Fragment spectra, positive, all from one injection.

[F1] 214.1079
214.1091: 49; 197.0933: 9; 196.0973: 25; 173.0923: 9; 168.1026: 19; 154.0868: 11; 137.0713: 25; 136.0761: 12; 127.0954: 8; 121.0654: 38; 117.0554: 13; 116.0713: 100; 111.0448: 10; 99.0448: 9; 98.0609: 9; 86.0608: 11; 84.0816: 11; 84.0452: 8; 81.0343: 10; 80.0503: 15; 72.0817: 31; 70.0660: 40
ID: The ion is C10H16NO4+. Class: Carboxylic acids and derivatives. Confidence 1.00. Elutes at 126 s.
Annotated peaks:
214.1091 = precursor
196.0973 = C10H14NO3+ (H2O lost)
168.1026 = C9H14NO2+ (CH2O2 lost)
154.0868 = C8H12NO2+ (C2H4O2 lost)
136.0761 = C8H10NO+ (C2H6O3 lost)
121.0654 = C8H9O+ (C2H7NO3 lost)
117.0554 = C5H9O3+ (C5H7NO lost)
116.0713 = C5H10NO2+ (C5H6O2 lost)
111.0448 = C6H7O2+
99.0448 = C5H7O2+
98.0609 = C5H8NO+
86.0608 = C4H8NO+
84.0816 = C5H10N+
84.0452 = C4H6NO+
81.0343 = C5H5O+
80.0503 = C5H6N+
72.0817 = C4H10N+
70.0660 = C4H8N+

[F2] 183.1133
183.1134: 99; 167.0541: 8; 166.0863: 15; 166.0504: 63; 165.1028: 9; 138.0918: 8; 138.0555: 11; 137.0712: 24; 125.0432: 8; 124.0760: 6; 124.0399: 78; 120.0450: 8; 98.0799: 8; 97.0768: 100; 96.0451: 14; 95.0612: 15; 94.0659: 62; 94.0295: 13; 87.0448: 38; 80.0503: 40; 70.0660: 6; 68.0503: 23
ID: The ion is C9H15N2O2+. Confidence 0.97. Elutes at 129 s.
Annotated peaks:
183.1134 = precursor
166.0863 = C9H12NO2+ (NH3 lost)
165.1028 = C9H13N2O+ (H2O lost)
138.0918 = C8H12NO+ (CH3NO lost)
138.0555 = C7H8NO2+ (C2H7N lost)
137.0712 = C7H9N2O+ (C2H6O lost)
124.0760 = C7H10NO+ (C2H5NO lost)
124.0399 = C6H6NO2+ (C3H9N lost)
120.0450 = C7H6NO+ (C2H9NO lost)
97.0768 = C5H9N2+ (C4H6O2 lost)
96.0451 = C5H6NO+ (C4H9NO lost)
95.0612 = C5H7N2+ (C4H8O2 lost)
94.0659 = C6H8N+ (C3H7NO2 lost)
94.0295 = C5H4NO+ (C4H11NO lost)
87.0448 = C4H7O2+ (C5H8N2 lost)
80.0503 = C5H6N+
70.0660 = C4H8N+
68.0503 = C4H6N+

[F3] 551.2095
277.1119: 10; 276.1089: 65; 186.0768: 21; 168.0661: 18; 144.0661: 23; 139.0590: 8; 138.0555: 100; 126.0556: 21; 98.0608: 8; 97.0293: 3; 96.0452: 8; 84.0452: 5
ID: The ion is C22H35N2O14+. Confidence 0.94. Elutes at 120 s.
Annotated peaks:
276.1089 = C11H18NO7+
186.0768 = C8H12NO4+
168.0661 = C8H10NO3+
144.0661 = C6H10NO3+
138.0555 = C7H8NO2+
126.0556 = C6H8NO2+
98.0608 = C5H8NO+
96.0452 = C5H6NO+
84.0452 = C4H6NO+

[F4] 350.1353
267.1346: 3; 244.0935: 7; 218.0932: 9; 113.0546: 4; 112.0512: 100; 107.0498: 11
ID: Ion C16H20N3O6+, likely [M+H]+ of C16H19N3O6; structure open. Class: Pyrimidine nucleosides. Confidence 0.97. Elutes at 129 s.
Annotated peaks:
244.0935 = C9H14N3O5+
218.0932 = C11H12N3O2+
112.0512 = C4H6N3O+
107.0498 = C7H7O+
Ranked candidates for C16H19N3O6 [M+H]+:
18% O=c1nc(NCc2ccccc2O)ccn1C1OC(CO)C(O)C1O (in silico)
82% none of these

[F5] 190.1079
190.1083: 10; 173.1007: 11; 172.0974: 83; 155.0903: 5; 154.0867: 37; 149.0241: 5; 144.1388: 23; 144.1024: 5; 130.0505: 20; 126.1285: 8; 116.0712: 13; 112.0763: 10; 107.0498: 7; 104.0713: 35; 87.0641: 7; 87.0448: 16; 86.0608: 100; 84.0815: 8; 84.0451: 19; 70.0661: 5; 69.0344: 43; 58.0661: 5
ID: The ion is C8H16NO4+. Confidence 1.00. Elutes at 122 s.
Annotated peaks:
190.1083 = precursor
172.0974 = C8H14NO3+ (H2O lost)
154.0867 = C8H12NO2+ (2 H2O lost)
144.1024 = C7H14NO2+ (CH2O2 lost)
130.0505 = C5H8NO3+ (C3H8O lost)
116.0712 = C5H10NO2+ (C3H6O2 lost)
112.0763 = C6H10NO+ (C2H6O3 lost)
107.0498 = C7H7O+ (CH9NO3 lost)
104.0713 = C4H10NO2+ (C4H6O2 lost)
87.0448 = C4H7O2+
86.0608 = C4H8NO+
84.0815 = C5H10N+
84.0451 = C4H6NO+
70.0661 = C4H8N+
69.0344 = C4H5O+
58.0661 = C3H8N+

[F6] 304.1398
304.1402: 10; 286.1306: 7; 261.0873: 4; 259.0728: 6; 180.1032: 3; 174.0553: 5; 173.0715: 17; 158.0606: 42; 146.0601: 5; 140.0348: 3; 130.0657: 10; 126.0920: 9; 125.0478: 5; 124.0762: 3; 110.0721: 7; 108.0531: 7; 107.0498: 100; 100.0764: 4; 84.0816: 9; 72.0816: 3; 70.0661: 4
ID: The ion is C13H22NO7+. Confidence 1.00. Elutes at 119 s.
Annotated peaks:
304.1402 = precursor
286.1306 = C13H20NO6+ (H2O lost)
174.0553 = C10H8NO2+
158.0606 = C10H8NO+
146.0601 = C9H8NO+
130.0657 = C9H8N+
126.0920 = C7H12NO+
107.0498 = C7H7O+
100.0764 = C5H10NO+
84.0816 = C5H10N+
70.0661 = C4H8N+

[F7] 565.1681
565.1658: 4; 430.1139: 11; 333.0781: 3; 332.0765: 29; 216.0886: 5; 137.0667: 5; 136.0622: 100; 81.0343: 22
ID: Ion C20H26N10O8P+, likely [M+H]+ of C20H25N10O8P; structure open. Confidence 0.97. Elutes at 126 s.
Annotated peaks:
565.1658 = precursor
136.0622 = C5H6N5+
81.0343 = C5H5O+
Ranked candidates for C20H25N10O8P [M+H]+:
26% dApdA, Nc1ncnc2c1ncn2C1CC(O)C(COP(=O)(O)OC2CC(n3cnc4c(N)ncnc43)OC2CO)O1
19% Nc1ncnc2c1ncn2C1CC(O)C(COP(=O)(O)OCC2OC(n3cnc4c(N)ncnc43)CC2O)O1
55% none of these

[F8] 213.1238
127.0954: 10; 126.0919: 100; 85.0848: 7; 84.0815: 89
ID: The ion is C10H17N2O3+. Confidence 0.99. Elutes at 128 s.
Annotated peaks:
126.0919 = C7H12NO+ (C3H5NO2 lost)
84.0815 = C5H10N+

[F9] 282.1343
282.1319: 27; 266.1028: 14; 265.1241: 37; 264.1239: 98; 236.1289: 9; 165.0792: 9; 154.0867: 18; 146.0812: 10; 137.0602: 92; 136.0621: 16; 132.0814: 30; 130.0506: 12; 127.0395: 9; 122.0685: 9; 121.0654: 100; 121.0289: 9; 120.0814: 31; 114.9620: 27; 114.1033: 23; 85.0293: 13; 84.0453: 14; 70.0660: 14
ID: The ion is C14H20NO5+. Confidence 0.99. Elutes at 129 s.
Annotated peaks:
282.1319 = precursor
266.1028 = C13H16NO5+ (CH4 lost)
264.1239 = C14H18NO4+ (H2O lost)
236.1289 = C13H18NO3+ (CH2O2 lost)
154.0867 = C8H12NO2+
146.0812 = C6H12NO3+
137.0602 = C8H9O2+
136.0621 = C4H10NO4+
132.0814 = C9H10N+
130.0506 = C5H8NO3+
127.0395 = C6H7O3+
121.0654 = C8H9O+
121.0289 = C7H5O2+
120.0814 = C8H10N+
85.0293 = C4H5O2+
84.0453 = C4H6NO+
70.0660 = C4H8N+
Ranked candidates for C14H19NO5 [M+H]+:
10% O=C(O)CCCC(NCCc1ccc(O)cc1)C(=O)O
90% none of these

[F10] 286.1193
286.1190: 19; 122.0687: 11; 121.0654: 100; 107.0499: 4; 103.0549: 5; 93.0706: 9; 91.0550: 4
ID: Tentative composition C15H16N3O3+. Confidence 0.86. Elutes at 125 s.
Annotated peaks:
286.1190 = precursor
121.0654 = C8H9O+
103.0549 = C8H7+
93.0706 = C7H9+

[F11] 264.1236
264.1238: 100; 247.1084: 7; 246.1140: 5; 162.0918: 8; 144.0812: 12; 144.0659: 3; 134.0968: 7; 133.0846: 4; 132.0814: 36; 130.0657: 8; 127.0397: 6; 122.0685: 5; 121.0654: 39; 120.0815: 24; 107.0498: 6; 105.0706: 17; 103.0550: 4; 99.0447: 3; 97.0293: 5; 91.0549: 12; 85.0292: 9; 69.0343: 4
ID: The ion is C14H18NO4+. Confidence 0.99. Elutes at 126 s.
Annotated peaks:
264.1238 = precursor
246.1140 = C14H16NO3+ (H2O lost)
162.0918 = C10H12NO+
144.0812 = C10H10N+
144.0659 = C6H10NO3+
134.0968 = C9H12N+
132.0814 = C9H10N+
130.0657 = C9H8N+
127.0397 = C6H7O3+
121.0654 = C8H9O+
120.0815 = C8H10N+
107.0498 = C7H7O+
105.0706 = C8H9+
103.0550 = C8H7+
99.0447 = C5H7O2+
97.0293 = C5H5O2+
91.0549 = C7H7+
85.0292 = C4H5O2+
69.0343 = C4H5O+

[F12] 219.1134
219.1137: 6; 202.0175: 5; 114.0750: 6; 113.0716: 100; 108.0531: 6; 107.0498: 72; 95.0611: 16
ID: The ion is C12H15N2O2+. Confidence 0.99. Elutes at 125 s.
Annotated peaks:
219.1137 = precursor
113.0716 = C5H9N2O+
107.0498 = C7H7O+
95.0611 = C5H7N2+

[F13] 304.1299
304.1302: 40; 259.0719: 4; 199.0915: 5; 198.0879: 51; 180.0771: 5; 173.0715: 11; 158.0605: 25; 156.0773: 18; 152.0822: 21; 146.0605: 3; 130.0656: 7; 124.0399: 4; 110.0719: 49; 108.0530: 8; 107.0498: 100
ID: Ion C15H18N3O4+, likely [M+H]+ of C15H17N3O4; structure open. Class: Carboxylic acids and derivatives. Confidence 0.93. Elutes at 128 s.
Annotated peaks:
304.1302 = precursor
259.0719 = C13H11N2O4+ (C2H7N lost)
198.0879 = C8H12N3O3+
180.0771 = C8H10N3O2+
173.0715 = C10H9N2O+
158.0605 = C10H8NO+
156.0773 = C6H10N3O2+
152.0822 = C7H10N3O+
130.0656 = C9H8N+
124.0399 = C6H6NO2+
110.0719 = C5H8N3+
107.0498 = C7H7O+

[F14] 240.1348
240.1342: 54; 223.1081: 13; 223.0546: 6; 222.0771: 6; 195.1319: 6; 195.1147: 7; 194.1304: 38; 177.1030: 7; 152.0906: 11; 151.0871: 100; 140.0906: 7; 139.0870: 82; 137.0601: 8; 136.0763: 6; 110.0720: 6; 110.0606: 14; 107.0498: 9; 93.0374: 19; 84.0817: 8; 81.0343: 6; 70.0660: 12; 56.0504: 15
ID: Tentative composition C11H18N3O3+. Confidence 0.88. Elutes at 119 s.
Annotated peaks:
240.1342 = precursor
223.1081 = C11H15N2O3+ (NH3 lost)
195.1147 = C10H15N2O2+ (CH3NO lost)
194.1304 = C10H16N3O+ (CH2O2 lost)
177.1030 = C10H13N2O+ (CH5NO2 lost)
151.0871 = C8H11N2O+ (C3H7NO2 lost)
139.0870 = C7H11N2O+
137.0601 = C8H9O2+
136.0763 = C8H10NO+
110.0720 = C5H8N3+
110.0606 = C6H8NO+
107.0498 = C7H7O+
84.0817 = C5H10N+
81.0343 = C5H5O+
70.0660 = C4H8N+
56.0504 = C3H6N+

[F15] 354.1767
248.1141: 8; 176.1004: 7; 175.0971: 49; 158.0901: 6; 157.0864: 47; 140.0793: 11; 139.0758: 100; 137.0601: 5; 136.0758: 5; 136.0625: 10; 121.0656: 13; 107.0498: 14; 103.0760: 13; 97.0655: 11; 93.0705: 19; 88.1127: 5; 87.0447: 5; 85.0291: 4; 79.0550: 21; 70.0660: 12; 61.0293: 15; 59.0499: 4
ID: Ion C14H28NO9+, likely [M+NH4]+ of C14H24O9; structure open. Confidence 0.94. Elutes at 127 s.
Annotated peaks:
248.1141 = C10H18NO6+
175.0971 = C8H15O4+
157.0864 = C8H13O3+
139.0758 = C8H11O2+
137.0601 = C8H9O2+
121.0656 = C8H9O+
107.0498 = C7H7O+
103.0760 = C5H11O2+
97.0655 = C6H9O+
93.0705 = C7H9+
87.0447 = C4H7O2+
79.0550 = C6H7+
61.0293 = C2H5O2+
Ranked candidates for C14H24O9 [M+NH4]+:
9% O=C(O)CC1(O)CCC(OC2OC(CO)C(O)C(O)C2O)CC1 (in silico)
9% O=C(O)CC1(OC2OC(CO)C(O)C(O)C2O)CCC(O)CC1
82% none of these

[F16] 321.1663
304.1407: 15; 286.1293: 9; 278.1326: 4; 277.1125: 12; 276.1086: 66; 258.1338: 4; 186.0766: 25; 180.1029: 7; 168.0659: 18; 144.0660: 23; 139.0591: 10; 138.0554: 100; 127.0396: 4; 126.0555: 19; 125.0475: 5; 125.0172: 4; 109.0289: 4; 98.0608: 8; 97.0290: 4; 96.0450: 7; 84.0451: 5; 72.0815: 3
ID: The ion is C13H25N2O7+. Class: Organooxygen compounds. Confidence 1.00. Elutes at 119 s.
Annotated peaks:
304.1407 = C13H22NO7+ (NH3 lost)
286.1293 = C13H20NO6+ (H2O + NH3 lost)
276.1086 = C11H18NO7+ (C2H7N lost)
186.0766 = C8H12NO4+
180.1029 = C10H14NO2+
168.0659 = C8H10NO3+
144.0660 = C6H10NO3+
138.0554 = C7H8NO2+
126.0555 = C6H8NO2+
98.0608 = C5H8NO+
96.0450 = C5H6NO+
84.0451 = C4H6NO+

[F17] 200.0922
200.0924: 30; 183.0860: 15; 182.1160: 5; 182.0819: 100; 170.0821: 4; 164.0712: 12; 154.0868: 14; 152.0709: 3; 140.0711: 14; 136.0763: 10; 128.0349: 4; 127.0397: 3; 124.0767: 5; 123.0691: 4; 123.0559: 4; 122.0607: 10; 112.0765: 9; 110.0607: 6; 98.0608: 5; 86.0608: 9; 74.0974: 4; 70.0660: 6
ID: The ion is C9H14NO4+. Confidence 0.99. Elutes at 124 s.
Annotated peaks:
200.0924 = precursor
182.0819 = C9H12NO3+ (H2O lost)
170.0821 = C8H12NO3+ (CH2O lost)
164.0712 = C9H10NO2+ (2 H2O lost)
154.0868 = C8H12NO2+ (CH2O2 lost)
140.0711 = C7H10NO2+ (C2H4O2 lost)
136.0763 = C8H10NO+ (CH2O2 + H2O lost)
124.0767 = C7H10NO+ (C2H4O3 lost)
122.0607 = C7H8NO+ (C2H6O3 lost)
112.0765 = C6H10NO+ (C3H4O3 lost)
110.0607 = C6H8NO+ (C3H6O3 lost)
98.0608 = C5H8NO+
86.0608 = C4H8NO+
70.0660 = C4H8N+

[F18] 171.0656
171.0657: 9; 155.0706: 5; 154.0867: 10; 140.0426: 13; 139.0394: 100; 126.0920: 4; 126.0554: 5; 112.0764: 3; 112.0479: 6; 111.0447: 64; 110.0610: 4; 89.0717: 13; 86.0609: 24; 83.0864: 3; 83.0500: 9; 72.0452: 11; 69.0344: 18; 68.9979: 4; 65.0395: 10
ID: Ion C8H11O4+, likely [M+H]+ of C8H10O4; structure open. Confidence 0.96. Elutes at 122 s.
Annotated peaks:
171.0657 = precursor
139.0394 = C7H7O3+ (CH4O lost)
111.0447 = C6H7O2+ (C2H4O2 lost)
83.0500 = C5H7O+ (C3H4O3 lost)
69.0344 = C4H5O+
65.0395 = C5H5+

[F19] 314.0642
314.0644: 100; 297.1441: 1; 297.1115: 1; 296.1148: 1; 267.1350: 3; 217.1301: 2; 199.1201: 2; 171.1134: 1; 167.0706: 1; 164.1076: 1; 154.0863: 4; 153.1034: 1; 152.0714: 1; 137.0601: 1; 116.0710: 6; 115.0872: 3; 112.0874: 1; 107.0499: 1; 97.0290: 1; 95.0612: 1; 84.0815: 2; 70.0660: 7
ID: The ion is C11H17KNO7+. Another ion of the same compound would help confirm this. Confidence 0.97. Elutes at 119 s.
Annotated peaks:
314.0644 = precursor
167.0706 = C9H11O3+
154.0863 = C8H12NO2+
152.0714 = C8H10NO2+
137.0601 = C8H9O2+
116.0710 = C5H10NO2+
107.0499 = C7H7O+
97.0290 = C5H5O2+
84.0815 = C5H10N+
70.0660 = C4H8N+

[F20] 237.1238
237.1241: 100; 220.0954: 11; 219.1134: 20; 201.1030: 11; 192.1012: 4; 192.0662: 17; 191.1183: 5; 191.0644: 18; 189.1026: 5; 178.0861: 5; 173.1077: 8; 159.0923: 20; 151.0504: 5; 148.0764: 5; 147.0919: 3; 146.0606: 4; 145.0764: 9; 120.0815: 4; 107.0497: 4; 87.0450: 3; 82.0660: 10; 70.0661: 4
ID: The ion is C12H17N2O3+. Confidence 0.99. Elutes at 124 s.
Annotated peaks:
237.1241 = precursor
219.1134 = C12H15N2O2+ (H2O lost)
201.1030 = C12H13N2O+ (2 H2O lost)
192.0662 = C10H10NO3+ (C2H7N lost)
191.1183 = C11H15N2O+ (CH2O2 lost)
189.1026 = C11H13N2O+ (CH4O2 lost)
173.1077 = C11H13N2+ (CH2O2 + H2O lost)
159.0923 = C10H11N2+ (C2H6O3 lost)
151.0504 = C7H7N2O2+ (C5H10O lost)
148.0764 = C9H10NO+ (C3H7NO2 lost)
147.0919 = C9H11N2+ (C3H6O3 lost)
146.0606 = C9H8NO+ (C3H9NO2 lost)
145.0764 = C9H9N2+ (C3H8O3 lost)
120.0815 = C8H10N+
107.0497 = C7H7O+
87.0450 = C4H7O2+
82.0660 = C5H8N+
70.0661 = C4H8N+

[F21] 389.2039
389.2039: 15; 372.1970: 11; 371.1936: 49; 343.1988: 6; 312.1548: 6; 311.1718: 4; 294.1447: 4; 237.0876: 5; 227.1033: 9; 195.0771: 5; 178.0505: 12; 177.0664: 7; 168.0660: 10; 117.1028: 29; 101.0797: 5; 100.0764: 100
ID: Ion C16H29N4O7+, likely [M+H]+ of C16H28N4O7; structure open. Confidence 0.94. Elutes at 119 s.
Annotated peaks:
389.2039 = precursor
371.1936 = C16H27N4O6+ (H2O lost)
343.1988 = C15H27N4O5+ (CH2O2 lost)
227.1033 = C10H15N2O4+
195.0771 = C9H11N2O3+
178.0505 = C9H8NO3+
177.0664 = C9H9N2O2+
168.0660 = C8H10NO3+
117.1028 = C5H13N2O+
100.0764 = C5H10NO+
Ranked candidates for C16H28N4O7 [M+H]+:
21% CC(=O)NCCCNC(=O)CC(O)(CC(=O)NCCCNC(C)=O)C(=O)O (in silico)
79% none of these

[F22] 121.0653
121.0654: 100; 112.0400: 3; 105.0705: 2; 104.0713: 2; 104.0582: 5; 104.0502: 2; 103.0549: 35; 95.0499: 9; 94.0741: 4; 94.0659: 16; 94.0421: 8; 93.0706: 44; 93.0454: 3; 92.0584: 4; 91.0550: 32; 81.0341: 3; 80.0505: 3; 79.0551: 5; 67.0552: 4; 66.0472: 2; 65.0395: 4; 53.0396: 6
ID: The ion is C8H9O+. Confidence 1.00. Elutes at 121 s.
Annotated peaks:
121.0654 = precursor
103.0549 = C8H7+ (H2O lost)
95.0499 = C6H7O+ (C2H2 lost)
94.0421 = C6H6O+•
93.0706 = C7H9+ (CO lost)
91.0550 = C7H7+ (CH2O lost)
81.0341 = C5H5O+ (C3H4 lost)
79.0551 = C6H7+ (C2H2O lost)
67.0552 = C5H7+ (C3H2O lost)
65.0395 = C5H5+ (C3H4O lost)
53.0396 = C4H5+ (C4H4O lost)

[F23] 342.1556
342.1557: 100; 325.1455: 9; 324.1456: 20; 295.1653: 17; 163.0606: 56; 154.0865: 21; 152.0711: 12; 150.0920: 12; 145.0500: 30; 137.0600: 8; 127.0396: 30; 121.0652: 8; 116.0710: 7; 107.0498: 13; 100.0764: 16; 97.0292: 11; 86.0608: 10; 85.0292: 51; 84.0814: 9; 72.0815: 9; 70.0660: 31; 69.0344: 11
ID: The ion is C16H24NO7+. Confidence 0.98. Elutes at 126 s.
Annotated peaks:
342.1557 = precursor
324.1456 = C16H22NO6+ (H2O lost)
163.0606 = C6H11O5+
154.0865 = C8H12NO2+
152.0711 = C8H10NO2+
150.0920 = C9H12NO+
145.0500 = C6H9O4+
137.0600 = C8H9O2+
127.0396 = C6H7O3+
121.0652 = C8H9O+
116.0710 = C5H10NO2+
107.0498 = C7H7O+
100.0764 = C5H10NO+
97.0292 = C5H5O2+
86.0608 = C4H8NO+
85.0292 = C4H5O2+
84.0814 = C5H10N+
72.0815 = C4H10N+
70.0660 = C4H8N+
69.0344 = C4H5O+

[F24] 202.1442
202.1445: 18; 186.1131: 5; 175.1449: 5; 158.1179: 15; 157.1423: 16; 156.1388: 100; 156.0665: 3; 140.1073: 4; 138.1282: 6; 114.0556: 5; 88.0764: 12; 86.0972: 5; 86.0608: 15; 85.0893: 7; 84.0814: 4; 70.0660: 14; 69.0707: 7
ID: Ion C10H20NO3+, likely [M+H]+ of C10H19NO3; structure open. Class: Carboxylic acids and derivatives. Confidence 0.95. Elutes at 128 s.
Annotated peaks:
202.1445 = precursor
186.1131 = C9H16NO3+ (CH4 lost)
158.1179 = C8H16NO2+ (C2H4O lost)
156.1388 = C9H18NO+ (CH2O2 lost)
140.1073 = C8H14NO+ (C2H6O2 lost)
138.1282 = C9H16N+ (CH2O2 + H2O lost)
114.0556 = C5H8NO2+ (C5H12O lost)
88.0764 = C4H10NO+
86.0972 = C5H12N+
86.0608 = C4H8NO+
70.0660 = C4H8N+
69.0707 = C5H9+
Ranked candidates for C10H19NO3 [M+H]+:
8% CC(=O)C(C)NC(CC(C)C)C(=O)O (in silico)
7% CCC(C)C(NC(C)C(C)=O)C(=O)O (in silico)
85% none of these

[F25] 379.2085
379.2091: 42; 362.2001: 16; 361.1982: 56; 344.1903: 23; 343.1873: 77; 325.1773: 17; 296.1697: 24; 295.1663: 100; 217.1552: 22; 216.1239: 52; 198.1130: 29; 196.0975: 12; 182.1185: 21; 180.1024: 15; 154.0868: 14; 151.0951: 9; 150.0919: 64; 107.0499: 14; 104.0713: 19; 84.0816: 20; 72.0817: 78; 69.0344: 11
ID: Ion C16H31N2O8+, likely [M+H]+ of C16H30N2O8; structure open. Class: Carboxylic acids and derivatives. Confidence 0.98. Elutes at 122 s.
Annotated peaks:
379.2091 = precursor
361.1982 = C16H29N2O7+ (H2O lost)
343.1873 = C16H27N2O6+ (2 H2O lost)
325.1773 = C16H25N2O5+ (3 H2O lost)
295.1663 = C15H23N2O4+ (CH8O4 lost)
217.1552 = C10H21N2O3+
216.1239 = C10H18NO4+
198.1130 = C10H16NO3+
196.0975 = C10H14NO3+
182.1185 = C10H16NO2+
180.1024 = C10H14NO2+
154.0868 = C8H12NO2+
150.0919 = C9H12NO+
107.0499 = C7H7O+
104.0713 = C4H10NO2+
84.0816 = C5H10N+
72.0817 = C4H10N+
69.0344 = C4H5O+
Ranked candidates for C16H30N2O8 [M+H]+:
12% CC(C)C(NC(=O)C(NCC(=O)C(O)C(O)C(O)CO)C(C)C)C(=O)O (in silico)
4% CC(C)C(NC(=O)C(NCC1(O)OC(CO)C(O)C1O)C(C)C)C(=O)O (in silico)
84% none of these

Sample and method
Organism or sample type: Cyrtopodium glutiniferum
Acquired on: Q Exactive Plus
Preparation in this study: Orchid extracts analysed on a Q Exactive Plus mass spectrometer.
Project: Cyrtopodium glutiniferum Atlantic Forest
